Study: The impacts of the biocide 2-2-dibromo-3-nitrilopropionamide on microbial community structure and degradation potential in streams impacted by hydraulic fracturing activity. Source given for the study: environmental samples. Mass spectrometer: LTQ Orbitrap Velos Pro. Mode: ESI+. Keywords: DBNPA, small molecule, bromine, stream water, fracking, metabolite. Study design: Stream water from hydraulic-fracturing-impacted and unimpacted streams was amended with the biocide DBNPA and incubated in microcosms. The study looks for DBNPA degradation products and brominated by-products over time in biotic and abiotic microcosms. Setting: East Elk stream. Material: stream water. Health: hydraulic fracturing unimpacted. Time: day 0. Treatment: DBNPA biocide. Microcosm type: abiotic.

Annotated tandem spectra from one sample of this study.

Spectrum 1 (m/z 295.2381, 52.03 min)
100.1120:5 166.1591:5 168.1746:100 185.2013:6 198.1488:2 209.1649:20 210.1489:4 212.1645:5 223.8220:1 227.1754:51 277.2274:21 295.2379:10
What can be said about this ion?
The ion is C17H31N2O2+. Confidence 0.98.
Peak formulas, by exact mass: 100.1120: C6H14N+ | 166.1591: C11H20N+ | 168.1746: C11H22N+ | 185.2013: C11H25N2+ | 209.1649: C12H21N2O+ loss of C5H10O | 212.1645: C12H22NO2+ loss of C5H9N | 227.1754: C12H23N2O2+ loss of C5H8 | 277.2274: C17H29N2O+ loss of H2O | 295.2379: precursor

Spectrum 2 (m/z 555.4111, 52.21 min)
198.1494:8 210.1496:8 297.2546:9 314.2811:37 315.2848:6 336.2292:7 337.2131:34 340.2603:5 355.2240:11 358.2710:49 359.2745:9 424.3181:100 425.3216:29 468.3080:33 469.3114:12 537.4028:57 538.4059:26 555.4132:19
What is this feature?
C29H55N4O6+; most likely C29H54N4O6 as [M+H]+. No structure assigned. Confidence 0.98.
Peak formulas, by exact mass: 198.1494: C11H20NO2+ | 210.1496: C12H20NO2+ | 297.2546: C17H33N2O2+ | 314.2811: C17H36N3O2+ | 336.2292: C18H30N3O3+ | 337.2131: C18H29N2O4+ | 340.2603: C18H34N3O3+ | 355.2240: C18H31N2O5+ | 358.2710: C18H36N3O4+ | 468.3080: C24H42N3O6+ loss of C5H13N | 537.4028: C29H53N4O5+ loss of H2O | 555.4132: precursor

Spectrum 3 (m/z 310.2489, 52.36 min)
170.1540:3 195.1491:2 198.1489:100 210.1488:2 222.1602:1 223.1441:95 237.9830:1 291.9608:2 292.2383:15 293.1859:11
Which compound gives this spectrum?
Formula only (level 4): C17H31N3O2, [M+H]+.
Peak formulas, by exact mass: 198.1489: C11H20NO2+ | 223.1441: C12H19N2O2+ loss of C5H13N | 292.2383: C17H30N3O+ loss of H2O

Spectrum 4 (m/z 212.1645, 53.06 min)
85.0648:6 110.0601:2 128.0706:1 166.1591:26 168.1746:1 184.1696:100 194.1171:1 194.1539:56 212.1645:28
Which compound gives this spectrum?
The ion is C12H22NO2+. Confidence 0.99.
Peak formulas, by exact mass: 85.0648: C5H9O+ | 166.1591: C11H20N+ loss of CH2O2 | 184.1696: C11H22NO+ loss of CO | 194.1539: C12H20NO+ loss of H2O | 212.1645: precursor

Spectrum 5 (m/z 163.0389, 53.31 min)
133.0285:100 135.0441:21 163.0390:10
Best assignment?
The ion is C9H7O3+. Confidence 0.97.
Peak formulas, by exact mass: 133.0285: C8H5O2+ loss of CH2O | 135.0441: C8H7O2+ loss of CO | 163.0390: precursor

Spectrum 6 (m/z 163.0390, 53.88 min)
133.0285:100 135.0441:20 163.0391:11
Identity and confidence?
The ion is C9H7O3+. Confidence 0.97.
Peak formulas, by exact mass: 133.0285: C8H5O2+ loss of CH2O | 135.0441: C8H7O2+ loss of CO | 163.0391: precursor

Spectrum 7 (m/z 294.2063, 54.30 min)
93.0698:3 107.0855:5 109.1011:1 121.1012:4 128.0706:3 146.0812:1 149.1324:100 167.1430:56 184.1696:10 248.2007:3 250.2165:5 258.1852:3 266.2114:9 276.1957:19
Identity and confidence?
The ion is C17H28NO3+. Confidence 1.00.
Peak formulas, by exact mass: 107.0855: C8H11+ | 149.1324: C11H17+ | 167.1430: C11H19O+ | 184.1696: C11H22NO+ | 250.2165: C16H28NO+ loss of CO2 | 266.2114: C16H28NO2+ loss of CO | 276.1957: C17H26NO2+ loss of H2O

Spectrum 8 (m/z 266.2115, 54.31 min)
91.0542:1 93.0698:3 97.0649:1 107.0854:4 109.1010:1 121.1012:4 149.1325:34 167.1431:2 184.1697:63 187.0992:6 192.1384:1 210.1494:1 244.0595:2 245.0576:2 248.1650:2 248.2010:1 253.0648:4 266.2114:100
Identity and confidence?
The ion is C16H28NO2+. Confidence 0.99.
Peak formulas, by exact mass: 93.0698: C7H9+ | 107.0854: C8H11+ | 121.1012: C9H13+ | 149.1325: C11H17+ | 184.1697: C11H22NO+ loss of C5H6O | 266.2114: precursor

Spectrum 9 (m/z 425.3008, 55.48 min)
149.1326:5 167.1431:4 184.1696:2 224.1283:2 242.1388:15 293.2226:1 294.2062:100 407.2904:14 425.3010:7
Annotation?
Tentative composition C23H41N2O5+. Confidence 0.65.
Peak formulas, by exact mass: 149.1326: C11H17+ | 242.1388: C12H20NO4+ | 294.2062: C17H28NO3+ | 407.2904: C23H39N2O4+ loss of H2O | 425.3010: precursor

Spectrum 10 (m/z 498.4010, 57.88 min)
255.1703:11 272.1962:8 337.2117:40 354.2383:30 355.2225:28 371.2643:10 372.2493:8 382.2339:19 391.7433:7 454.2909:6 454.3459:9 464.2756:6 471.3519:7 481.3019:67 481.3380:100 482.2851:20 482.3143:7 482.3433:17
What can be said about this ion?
Unknown.

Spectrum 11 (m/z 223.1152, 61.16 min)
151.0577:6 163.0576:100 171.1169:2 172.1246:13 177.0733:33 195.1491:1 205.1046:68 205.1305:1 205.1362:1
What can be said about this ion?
C13H19OS+; most likely C13H18OS as [M+H]+. No structure assigned. Confidence 0.90.
Peak formulas, by exact mass: 151.0577: C9H11S+ loss of C4H8O | 163.0576: C10H11S+ loss of C3H8O | 172.1246: C13H16+• | 177.0733: C11H13S+ loss of C2H6O | 205.1046: C13H17S+ loss of H2O

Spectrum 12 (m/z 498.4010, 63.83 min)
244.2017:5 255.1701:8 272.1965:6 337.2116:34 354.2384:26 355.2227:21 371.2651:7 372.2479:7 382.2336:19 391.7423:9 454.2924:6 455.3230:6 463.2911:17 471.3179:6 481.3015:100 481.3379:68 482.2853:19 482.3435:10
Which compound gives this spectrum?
Not annotated.
